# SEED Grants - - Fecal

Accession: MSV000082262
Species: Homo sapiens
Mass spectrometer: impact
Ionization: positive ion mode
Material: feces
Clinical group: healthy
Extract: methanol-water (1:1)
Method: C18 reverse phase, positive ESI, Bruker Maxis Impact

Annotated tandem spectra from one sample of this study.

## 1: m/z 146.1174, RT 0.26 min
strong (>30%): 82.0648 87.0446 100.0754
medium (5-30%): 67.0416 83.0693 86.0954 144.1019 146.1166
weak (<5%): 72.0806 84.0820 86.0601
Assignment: The ion is C7H16NO2+. (p = 0.99).
Peak formulas, by exact mass: 146.1166 C7H16NO2+ precursor; 100.0754 C5H10NO+ (C2H6O lost); 87.0446 C4H7O2+ (C3H9N lost); 86.0954 C5H12N+ (C2H4O2 lost); 86.0601 C4H8NO+ (C3H8O lost); 82.0648 C5H8N+ (C2H8O2 lost); 72.0806 C4H10N+ (C3H6O2 lost)

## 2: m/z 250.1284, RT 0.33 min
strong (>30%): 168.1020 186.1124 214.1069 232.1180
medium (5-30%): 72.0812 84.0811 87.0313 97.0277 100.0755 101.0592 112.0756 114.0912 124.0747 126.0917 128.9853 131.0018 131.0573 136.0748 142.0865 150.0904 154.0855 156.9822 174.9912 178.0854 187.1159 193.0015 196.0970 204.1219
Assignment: Ion C10H20NO6+, likely [M+H]+ of C10H19NO6; structure open. Class: Carboxylic acids and derivatives. (p = 0.95).
Peak formulas, by exact mass: 232.1180 C10H18NO5+ (H2O lost); 214.1069 C10H16NO4+ (2 H2O lost); 204.1219 C9H18NO4+ (CH2O2 lost); 196.0970 C10H14NO3+ (3 H2O lost); 186.1124 C9H16NO3+ (CH2O2 + H2O lost); 178.0854 C10H12NO2+ (H8O4 lost); 168.1020 C9H14NO2+ (CH6O4 lost); 154.0855 C8H12NO2+ (C2H8O4 lost); 150.0904 C9H12NO+; 142.0865 C7H12NO2+; 136.0748 C8H10NO+; 126.0917 C7H12NO+; 124.0747 C7H10NO+; 114.0912 C6H12NO+; 112.0756 C6H10NO+; 101.0592 C5H9O2+; 100.0755 C5H10NO+; 97.0277 C5H5O2+; 84.0811 C5H10N+; 72.0812 C4H10N+
Chance of each structure for C10H19NO6 [M+H]+: CC(C)C(NCC(=O)C(O)C(O)CO)C(=O)O (0.10); CC(C)C(NCC1(O)OCC(O)C1O)C(=O)O (in silico) (0.06); CC(C)C(NC(C=O)C(O)C(O)CO)C(=O)O (in silico) (0.03); not listed (0.81)

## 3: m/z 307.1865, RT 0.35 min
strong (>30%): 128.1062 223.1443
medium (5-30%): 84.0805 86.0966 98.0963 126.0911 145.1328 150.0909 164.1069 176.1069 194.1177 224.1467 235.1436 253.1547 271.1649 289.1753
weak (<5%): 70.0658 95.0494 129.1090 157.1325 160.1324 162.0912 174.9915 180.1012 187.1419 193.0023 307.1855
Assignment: Ion C13H27N2O6+, likely [M+H]+ of C13H26N2O6; structure open. Class: Organooxygen compounds. (p = 0.96).
Peak formulas, by exact mass: 307.1855 C13H27N2O6+ precursor; 289.1753 C13H25N2O5+ (H2O lost); 271.1649 C13H23N2O4+ (2 H2O lost); 253.1547 C13H21N2O3+ (3 H2O lost); 235.1436 C13H19N2O2+ (H8O4 lost); 223.1443 C12H19N2O2+ (CH8O4 lost); 194.1177 C11H16NO2+; 176.1069 C11H14NO+; 164.1069 C10H14NO+; 150.0909 C9H12NO+; 145.1328 C7H17N2O+; 128.1062 C7H14NO+; 126.0911 C7H12NO+; 98.0963 C6H12N+; 86.0966 C5H12N+; 84.0805 C5H10N+; 70.0658 C4H8N+
Chance of each structure for C13H26N2O6 [M+H]+: CC(=O)NCCCCCNCC(=O)C(O)C(O)C(O)CO (in silico) (0.18); CC(=O)NCCCCCNCC1(O)OC(CO)C(O)C1O (in silico) (0.03); not listed (0.79)

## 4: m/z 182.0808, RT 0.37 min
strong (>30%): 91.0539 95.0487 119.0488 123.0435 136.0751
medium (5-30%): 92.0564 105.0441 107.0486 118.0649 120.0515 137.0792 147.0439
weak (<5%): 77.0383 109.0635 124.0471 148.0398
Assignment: Putatively Tyrosine (C9H11NO3, [M+H]+): NC(Cc1ccc(O)cc1)C(=O)O.
Peak formulas, by exact mass: 147.0439 C9H7O2+ (H2O + NH3 lost); 136.0751 C8H10NO+ tyrosine immonium; 123.0435 C7H7O2+ (C2H5NO lost); 119.0488 C8H7O+ (CH5NO2 lost); 118.0649 C8H8N+ (CH2O2 + H2O lost); 109.0635 C7H9O+ (piece *Cc1ccc(O)cc1); 107.0486 C7H7O+ hydroxybenzyl; 95.0487 C6H7O+ (piece *c1ccc(O)cc1); 91.0539 C7H7+ benzyl/tropylium; 77.0383 C6H5+ phenyl

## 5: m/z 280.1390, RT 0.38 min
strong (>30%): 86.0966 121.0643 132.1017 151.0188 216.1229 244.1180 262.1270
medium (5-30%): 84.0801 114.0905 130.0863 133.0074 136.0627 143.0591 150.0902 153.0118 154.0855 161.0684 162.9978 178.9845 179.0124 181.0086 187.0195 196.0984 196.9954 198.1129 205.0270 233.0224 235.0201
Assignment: Best ion formula, uncertain: C11H22NO7+. (p = 0.54).
Peak formulas, by exact mass: 262.1270 C11H20NO6+ (H2O lost); 244.1180 C11H18NO5+ (2 H2O lost); 216.1229 C10H18NO4+ (CH2O2 + H2O lost); 198.1129 C10H16NO3+ (CH6O4 lost); 196.0984 C10H14NO3+ (CH8O4 lost); 154.0855 C8H12NO2+; 150.0902 C9H12NO+; 132.1017 C6H14NO2+; 130.0863 C6H12NO2+; 121.0643 C8H9O+; 114.0905 C6H12NO+; 86.0966 C5H12N+; 84.0801 C5H10N+
Chance of each structure for C11H21NO7 [M+H]+: CC(C)C(NCC(=O)C(O)C(O)C(O)CO)C(=O)O (0.23); N-(1-deoxy-fructopyranos-1-yl)-valine betaine, CC(C)C(NCC1(O)OCC(O)C(O)C1O)C(=O)O (0.06); N-(1-Deoxy-1-fructosyl)valine, CC(C)C(NCC1(O)OC(CO)C(O)C1O)C(=O)O (0.06); not listed (0.65)

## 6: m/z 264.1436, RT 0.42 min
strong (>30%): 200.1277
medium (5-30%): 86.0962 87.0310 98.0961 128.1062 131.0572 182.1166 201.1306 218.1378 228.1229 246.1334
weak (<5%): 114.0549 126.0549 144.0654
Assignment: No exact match. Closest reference: a known compound, CC(C)(C)C(N)C(=O)OCC(=O)C(O)C(O)C(O)CO ([M+H]+ 294.1547), shifted by -30.0106 (-CH2O). Formula C11H21NO6, [M+H]+. Treat the relationship as a lead only.
Peak formulas, by exact mass: 246.1334 C11H20NO5+ (H2O lost); 228.1229 C11H18NO4+ (2 H2O lost); 218.1378 C10H20NO4+ (CH2O2 lost); 200.1277 C10H18NO3+ (CH2O2 + H2O lost); 182.1166 C10H16NO2+ (CH6O4 lost); 128.1062 C7H14NO+; 126.0549 C6H8NO2+; 98.0961 C6H12N+; 86.0962 C5H12N+

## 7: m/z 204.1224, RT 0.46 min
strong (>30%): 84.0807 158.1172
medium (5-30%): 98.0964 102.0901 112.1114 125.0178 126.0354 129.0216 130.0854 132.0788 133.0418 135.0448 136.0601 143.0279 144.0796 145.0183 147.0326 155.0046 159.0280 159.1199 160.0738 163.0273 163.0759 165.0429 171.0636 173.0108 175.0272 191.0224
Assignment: The ion is C9H18NO4+. Class: Carboxylic acids and derivatives. (p = 0.97).
Peak formulas, by exact mass: 158.1172 C8H16NO2+ (CH2O2 lost); 136.0601 C4H10NO4+ (C5H8 lost); 130.0854 C6H12NO2+ (C3H6O2 lost); 112.1114 C7H14N+ (C2H4O4 lost); 102.0901 C5H12NO+; 98.0964 C6H12N+; 84.0807 C5H10N+

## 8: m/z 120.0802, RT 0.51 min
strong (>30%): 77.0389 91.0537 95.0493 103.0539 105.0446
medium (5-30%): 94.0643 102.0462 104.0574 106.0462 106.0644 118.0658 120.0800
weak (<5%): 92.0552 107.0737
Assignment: The ion is C8H10N+. Possibly formed in the source. (p = 1.00).
Peak formulas, by exact mass: 120.0800 C8H10N+ precursor; 106.0644 C7H8N+ (CH2 lost); 103.0539 C8H7+ (NH3 lost); 94.0643 C6H8N+ (C2H2 lost); 91.0537 C7H7+ (CH3N lost); 77.0389 C6H5+ (C2H5N lost)
